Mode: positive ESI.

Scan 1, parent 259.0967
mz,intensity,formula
93.070,2,
95.049,2,
95.086,2,
97.065,2,
107.049,16,C7H7O+
121.065,6,C8H9O+
125.060,2,
128.062,6,
129.018,6,C5H5O4+
129.070,2,
142.032,5,
143.086,9,C11H11+
145.065,6,C10H9O+
147.045,3,
149.060,6,C9H9O2+
153.055,5,C8H9O3+
153.070,8,C12H9+
157.065,18,C11H9O+
163.075,2,
166.078,3,
167.071,5,C9H11O3+ (C6H4O lost)
169.065,2,
171.081,71,C12H11O+ (C3H4O3 lost)
181.065,23,C13H9O+ (C2H6O3 lost)
181.086,6,
183.081,2,
185.060,7,C12H9O2+ (C3H6O2 lost)
195.065,3,
199.076,100,C13H11O2+ (C2H4O2 lost)
199.111,2,
209.060,3,
209.081,4,C11H13O4+ (C4H2 lost)
227.071,17,C14H11O3+ (CH4O lost)
231.102,3,
241.097,3,
259.096,41,C15H15O4+ (precursor)
Which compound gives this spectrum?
The ion is C15H15O4+. (p = 1.00). Elutes at 343 s.

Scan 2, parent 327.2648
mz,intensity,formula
79.055,4,C6H7+
81.070,6,C6H9+
83.086,3,
85.029,2,
93.070,7,C7H9+
95.086,2,
101.017,2,
102.055,12,C4H8NO2+
107.049,1,
107.086,8,C8H11+
114.055,2,
115.039,2,
121.065,1,
121.101,3,
145.007,24,
149.133,4,
175.076,1,
180.102,3,
189.091,1,
199.091,1,
217.087,2,
227.085,35,
245.096,13,
249.112,1,
250.181,5,C15H24NO2+ (C3H11NO lost)
260.100,1,
268.191,100,C15H26NO3+ (C3H9N lost)
277.106,1,
281.169,1,
295.112,2,
327.264,14,C18H35N2O3+ (precursor)
Best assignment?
The ion is C18H35N2O3+. (p = 0.98). Elutes at 362 s.

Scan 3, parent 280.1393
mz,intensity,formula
83.086,3,
87.044,2,
93.070,12,C7H9+
95.086,7,C7H11+
101.023,6,C4H5O3+
107.049,4,
111.008,3,
117.055,3,
119.034,3,
129.018,100,C5H5O4+
129.055,3,
139.003,13,
139.112,2,
143.034,50,C6H7O4+
145.086,4,
146.089,3,
147.029,2,
153.091,7,C9H13O2+
155.034,3,
157.013,10,
161.045,4,
166.087,10,C9H12NO2+
171.029,15,
181.086,6,C10H13O3+ (CH9NO4 lost)
185.081,82,C9H13O4+ (C2H9NO3 lost)
189.040,2,
194.050,3,
203.092,7,C9H15O5+ (C2H7NO2 lost)
206.080,3,
217.107,19,C10H17O5+ (CH5NO2 lost)
220.095,2,
220.169,3,
248.088,3,
248.165,22,
262.110,3,
263.113,2,
What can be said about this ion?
Ion C11H22NO7+, likely [M+NH4]+ of C11H18O7; structure open. Class: Carboxylic acids and derivatives. (p = 0.96). Elutes at 347 s.
Structure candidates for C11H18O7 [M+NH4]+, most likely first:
- CCCCOC(=O)CC(O)(CC(=O)OC)C(=O)O (in silico) (0.07)
- CCCCOC(=O)CC(O)(CC(=O)O)C(=O)OC (in silico) (0.06)
- none of these (0.87)

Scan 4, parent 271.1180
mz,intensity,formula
87.044,5,C4H7O2+
93.070,3,
95.086,3,
105.070,4,
107.086,3,
109.065,3,
111.008,3,
111.044,7,C6H7O2+
113.023,5,C5H5O3+
119.086,3,
133.101,4,
135.081,3,
139.003,28,
151.076,5,C9H11O2+
153.019,5,C7H5O4+
155.034,81,C7H7O4+
157.013,16,C6H5O5+
161.061,3,
161.097,3,
165.092,4,
169.050,31,C8H9O4+
171.029,24,C7H7O5+
175.112,3,
179.071,27,C10H11O3+ (C3H8O3 lost)
179.106,4,
183.029,100,C8H7O5+ (C5H12O lost)
193.086,7,C11H13O3+ (C2H6O3 lost)
193.123,3,
197.045,9,C9H9O5+ (C4H10O lost)
207.066,3,
207.101,3,
211.152,6,
215.055,39,C9H11O6+ (C4H8 lost)
221.082,3,
239.091,7,
271.118,35,C13H19O6+ (precursor)
What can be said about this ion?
The ion is C13H19O6+. (p = 0.91). Elutes at 350 s.

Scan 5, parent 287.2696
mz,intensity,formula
81.070,2,
83.086,2,
85.065,2,
86.060,7,C4H8NO+
93.070,2,
98.060,11,C5H8NO+
101.060,4,
105.070,2,
107.049,2,
107.086,1,
109.065,2,
113.060,1,
121.065,2,
131.086,2,
135.081,2,
147.044,1,
149.060,2,
159.081,2,
162.113,3,
163.039,2,
167.070,2,
177.092,2,
191.107,2,
195.066,2,
195.100,2,
209.080,2,
210.186,30,C13H24NO+ (C3H11NO lost)
223.112,3,
227.072,1,
227.143,2,
228.196,100,C13H26NO2+ (C3H9N lost)
237.112,3,
252.197,2,
255.132,1,
270.207,4,
287.268,5,C16H35N2O2+ (precursor)
What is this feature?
The ion is C16H35N2O2+. (p = 0.99). Elutes at 356 s.

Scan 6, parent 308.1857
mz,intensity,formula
102.055,1,
103.054,1,
129.018,10,C5H5O4+
131.049,2,
133.089,2,
148.112,100,C10H14N+
185.081,6,C9H13O4+
194.118,79,C11H16NO2+
308.186,49,C17H26NO4+ (precursor)
What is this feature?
Ion formula probably C17H26NO4+. (p = 0.67). Elutes at 353 s.

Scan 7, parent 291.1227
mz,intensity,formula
83.086,1,
93.034,2,
107.049,100,C7H7O+
119.049,2,
125.060,2,
151.076,2,
153.055,9,C8H9O3+
157.065,2,
171.081,7,C12H11O+
181.065,2,
185.081,1,
199.075,15,C13H11O2+ (C3H8O3 lost)
227.070,4,
231.101,1,
259.096,3,
Identity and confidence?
The ion is C16H19O5+. (p = 0.98). Elutes at 342 s.

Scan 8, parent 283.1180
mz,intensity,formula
107.049,3,
107.086,2,
119.086,1,
121.065,1,
131.049,4,C9H7O+
131.086,1,
133.065,2,
135.080,2,
139.039,2,
145.065,4,C10H9O+
145.102,2,
149.060,3,
149.097,2,
159.044,5,
163.076,8,C10H11O2+
173.060,2,
173.096,2,
177.055,4,C10H9O3+
177.091,3,
187.112,2,
191.071,12,C11H11O3+ (C3H8O3 lost)
191.107,2,
201.055,4,
205.086,5,C12H13O3+ (C2H6O3 lost)
205.123,4,
209.056,3,
209.081,4,C11H13O4+ (C3H6O2 lost)
215.107,2,
219.066,6,C12H11O4+ (C2H8O2 lost)
223.097,43,C12H15O4+ (C2H4O2 lost)
223.133,2,
233.081,5,C13H13O4+ (CH6O2 lost)
233.118,4,
251.092,100,C13H15O5+ (CH4O lost)
265.145,3,
283.117,10,C14H19O6+ (precursor)
Which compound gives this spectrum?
Ion C14H19O6+, likely [M+H]+ of C14H18O6; structure open. (p = 0.93). Elutes at 348 s.

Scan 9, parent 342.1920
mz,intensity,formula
87.044,9,C4H7O2+
94.065,3,
105.070,4,C8H9+
107.049,3,
108.081,13,C7H10N+
115.039,66,C5H7O3+
119.086,5,C9H11+
133.101,13,C10H13+
135.081,4,
143.086,5,C11H11+
149.096,3,
150.128,13,C10H16N+
160.112,37,C11H14N+
161.096,39,C11H13O+
167.034,9,C8H7O4+
175.112,3,
178.123,100,C11H16NO+
179.107,6,C11H15O2+
192.139,3,
193.123,22,C12H17O2+
204.066,5,
208.097,3,
210.149,32,C12H20NO2+
218.081,3,
236.092,14,
250.108,5,
260.128,8,C15H18NO3+ (C2H10O3 lost)
268.118,7,C13H18NO5+ (C4H10O lost)
275.092,3,
278.103,7,
292.154,15,C16H22NO4+ (CH6O2 lost)
307.154,4,
310.129,11,
310.165,19,C16H24NO5+ (CH4O lost)
324.181,69,C17H26NO5+ (H2O lost)
325.165,3,
What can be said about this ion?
The ion is C17H28NO6+. (p = 1.00). Elutes at 352 s.

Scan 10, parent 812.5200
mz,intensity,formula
81.070,4,
84.081,1,
86.097,3,
87.044,15,C4H7O2+
89.060,100,C4H9O2+
99.044,2,
99.081,13,C6H11O+
103.076,2,
111.117,1,
113.096,7,C7H13O+
114.091,2,
117.091,1,
125.096,2,
129.102,1,
131.071,6,C6H11O3+
133.086,78,C6H13O3+
143.107,5,C8H15O2+
164.071,2,
175.096,2,
177.113,23,C8H17O4+
187.134,1,
196.098,1,
197.136,1,
221.139,2,
231.160,5,C12H23O4+
275.184,2,
283.174,1,
447.347,2,
448.357,1,
620.900,1,
Best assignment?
Ion C36H78NO18+, likely [M+NH4]+ of C36H74O18; structure open. Class: Organooxygen compounds. (p = 0.91). Elutes at 358 s.
Structure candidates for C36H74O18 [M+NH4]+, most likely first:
- CCC(COCCOCCOCCOCCOCCO)(COCCOCCOCCOCCOCCO)COCCOCCOCCOCCOCCO (0.30)
- CCC(COCCOCCOCCOCCO)(COCCOCCOCCOCCO)COCCOCCOCCOCCOCCOCCOCCO (in silico) (0.05)
- CCC(CO)(COCCOCCOCCOCCOCCOCCOCCO)COCCOCCOCCOCCOCCOCCOCCOCCO (in silico) (0.04)
- none of these (0.61)

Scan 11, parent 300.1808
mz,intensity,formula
99.044,1,
101.060,1,
107.049,2,
119.086,2,
147.081,4,
149.096,2,
152.071,10,C8H10NO2+
155.107,1,
162.092,1,
162.128,1,
173.096,1,
176.107,4,
179.107,4,
190.123,13,C12H16NO+
191.107,1,
197.045,2,
200.107,4,
205.086,2,
205.123,2,
207.103,1,
208.097,1,
218.118,6,C13H16NO2+ (C2H10O3 lost)
223.097,1,
223.133,1,
236.128,2,
240.124,1,
247.134,2,
250.144,100,C14H20NO3+ (CH6O2 lost)
251.092,2,
265.108,1,
265.144,3,
268.155,60,C14H22NO4+ (CH4O lost)
282.172,3,
282.206,11,
283.117,1,
283.154,2,
Which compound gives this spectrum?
The ion is C15H26NO5+. (p = 1.00). Elutes at 363 s.

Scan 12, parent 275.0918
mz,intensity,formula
83.013,5,C4H3O2+
93.034,3,
107.049,22,C7H7O+
115.054,2,
115.075,2,
121.028,6,C7H5O2+
131.049,5,C9H7O+
131.086,4,C10H11+
133.065,4,
141.070,16,C11H9+
144.057,2,
145.065,25,C10H9O+
147.044,4,
149.023,6,C8H5O3+
159.081,11,C11H11O+
161.060,2,
168.057,4,
169.065,83,C12H9O+
170.073,2,
171.080,2,
173.060,2,
181.050,3,
183.081,3,
186.068,8,
187.076,25,C12H11O2+ (C3H4O3 lost)
197.060,72,C13H9O2+ (C2H6O3 lost)
201.091,20,C13H13O2+ (C2H2O3 lost)
211.076,7,C14H11O2+ (CH2O2 + H2O lost)
215.070,100,C13H11O3+ (C2H4O2 lost)
225.055,15,C14H9O3+ (CH6O2 lost)
229.086,9,C14H13O3+ (CH2O2 lost)
233.081,11,C13H13O4+ (C2H2O lost)
239.070,2,
243.065,26,C14H11O4+ (CH4O lost)
257.081,40,C15H13O4+ (H2O lost)
275.092,28,C15H15O5+ (precursor)
Annotation?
The ion is C15H15O5+. (p = 1.00). Elutes at 363 s.

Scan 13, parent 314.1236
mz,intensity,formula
99.044,1,
107.049,51,C7H7O+
115.039,1,
125.023,16,C6H5O3+
128.071,2,
130.086,51,C6H12NO2+
131.070,2,
138.091,1,
141.055,1,
143.034,2,
145.065,1,
153.018,100,C7H5O4+
180.102,1,
185.045,11,C8H9O5+
190.050,1,
191.091,2,
194.081,1,
197.129,4,
212.129,3,
219.066,1,
219.101,2,
222.077,3,
222.111,1,
240.124,2,
250.071,36,C12H12NO5+ (C2H8O2 lost)
251.091,2,
254.103,2,
265.107,1,
279.086,2,
279.123,2,
279.159,1,
282.097,53,C13H16NO6+ (CH4O lost)
296.185,2,
297.133,1,
314.123,7,C14H20NO7+ (precursor)
Which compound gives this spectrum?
The ion is C14H20NO7+. (p = 0.96). Elutes at 354 s.

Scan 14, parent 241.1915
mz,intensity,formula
79.054,2,
81.070,23,C6H9+
83.086,1,
98.097,100,C6H12N+
100.112,5,C6H14N+
116.107,4,C6H14NO+
121.065,1,
139.076,3,
143.118,28,C7H15N2O+ (C6H10O lost)
163.076,1,
167.071,1,
181.087,5,
209.081,2,
223.181,74,C13H23N2O+ (H2O lost)
241.191,88,C13H25N2O2+ (precursor)
Which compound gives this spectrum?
The ion is C13H25N2O2+. (p = 0.99). Elutes at 349 s.

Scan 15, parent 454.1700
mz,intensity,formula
84.045,13,C4H6NO+
98.060,6,C5H8NO+
107.049,27,C7H7O+
114.055,2,
116.071,27,C5H10NO2+
124.076,5,C7H10NO+
127.039,6,C6H7O3+
133.065,3,
135.044,3,
142.050,3,
144.066,100,C6H10NO3+
147.044,4,
148.076,12,C9H10NO+
149.060,14,C9H9O2+
150.068,4,
158.082,5,C7H12NO3+
163.039,8,C9H7O3+
174.076,3,
176.092,18,C7H14NO4+
178.063,6,
182.082,8,C9H12NO3+
192.065,2,
242.102,4,C11H16NO5+
252.087,3,
270.096,2,
271.144,5,
278.102,15,C14H16NO5+
293.126,7,
302.123,16,C13H20NO7+
306.097,13,C15H16NO6+
321.121,8,
329.149,5,
338.124,30,C16H20NO7+
353.148,22,C17H23NO7+•
419.172,3,
447.347,3,
Best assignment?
The ion is C21H28NO10+. Class: Carboxylic acids and derivatives. (p = 0.97). Elutes at 350 s.

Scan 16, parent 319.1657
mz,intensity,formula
81.070,1,
84.081,1,
93.070,1,
97.065,1,
107.049,2,
111.044,2,
122.060,14,C7H8NO+
124.076,4,
129.018,9,C5H5O4+
136.076,64,C8H10NO+
138.092,5,C8H12NO+
143.034,2,
150.055,27,C8H8NO2+
151.063,1,
152.071,33,C8H10NO2+
154.132,2,
155.136,2,
156.139,3,
157.143,1,
158.061,1,
158.146,2,
164.071,100,C9H10NO2+
166.086,1,
171.117,1,
182.081,5,C9H12NO3+
184.097,6,C9H14NO3+
185.082,4,C9H13O4+
196.097,22,C10H14NO3+
200.139,1,
201.142,2,
202.145,2,
203.148,3,
205.154,1,
287.102,3,
287.136,16,
291.196,3,
Which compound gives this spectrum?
Ion C17H23N2O4+, likely [M+H]+ of C17H22N2O4; structure open. (p = 0.90). Elutes at 352 s.

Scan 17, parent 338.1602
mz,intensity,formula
95.049,11,C6H7O+
97.065,4,C6H9O+
107.049,18,C7H7O+
113.060,21,C6H9O2+
122.060,37,C7H8NO+
129.018,37,C5H5O4+
138.022,4,
139.003,7,
147.029,4,C5H7O5+
150.055,100,C8H8NO2+
156.033,6,
157.014,16,C6H5O5+
163.039,9,C9H7O3+
164.070,5,C9H10NO2+
166.086,21,C9H12NO2+
168.066,36,C8H10NO3+
182.082,8,C9H12NO3+
183.066,11,C9H11O4+
185.081,18,C9H13O4+
192.066,13,C10H10NO3+
203.092,5,C9H15O5+
232.132,6,
246.113,8,C14H16NO3+ (C3H8O3 lost)
257.138,8,
260.094,4,
260.128,22,C15H18NO3+ (C2H6O3 lost)
261.132,15,
278.142,4,
288.123,84,C16H18NO4+ (CH6O2 lost)
289.127,57,
303.145,11,
306.098,5,
306.133,28,C16H20NO5+ (CH4O lost)
320.150,33,C17H22NO5+ (H2O lost)
321.154,26,
338.160,27,C17H24NO6+ (precursor)
What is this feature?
Ion C17H24NO6+, likely [M+H]+ of C17H23NO6; structure open. (p = 0.96). Elutes at 353 s.

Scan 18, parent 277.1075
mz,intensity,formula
81.034,85,C5H5O+
91.054,6,C7H7+
95.049,2,
97.028,5,C5H5O2+
107.049,100,C7H7O+
115.039,13,C5H7O3+
119.049,9,C8H7O+
121.028,2,
123.044,2,
128.062,4,
129.070,2,
133.065,3,
137.060,7,C8H9O2+
139.039,3,
141.055,28,C7H9O3+
143.086,7,C11H11+
145.065,8,C10H9O+
147.044,15,C9H7O2+
153.055,8,C8H9O3+
153.070,6,C12H9+
157.065,29,C11H9O+
161.060,3,
171.081,81,C12H11O+
181.065,25,C13H9O+ (C2H8O4 lost)
185.027,3,
185.060,7,C12H9O2+ (C3H8O3 lost)
187.076,4,
189.091,3,
199.076,83,C13H11O2+ (C2H6O3 lost)
203.070,5,C12H11O3+ (C3H6O2 lost)
217.085,4,C13H13O3+ (C2H4O2 lost)
227.071,17,C14H11O3+ (CH6O2 lost)
231.102,5,C14H15O3+ (CH2O2 lost)
245.079,3,
259.097,77,C15H15O4+ (H2O lost)
277.107,13,C15H17O5+ (precursor)
What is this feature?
The ion is C15H17O5+. (p = 1.00). Elutes at 359 s.

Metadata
Source given for the study: environmental samples
Instrument: Q Exactive
Preparation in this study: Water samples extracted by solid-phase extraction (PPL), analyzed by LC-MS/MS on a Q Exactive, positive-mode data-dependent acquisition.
Setting: coral reef, Moorea
Material: reef seawater dissolved organic matter (PPL extract)
Extract: solid-phase extraction (PPL)
Dataset: Environmental Metabolomics from coral reef DOM from Moorea
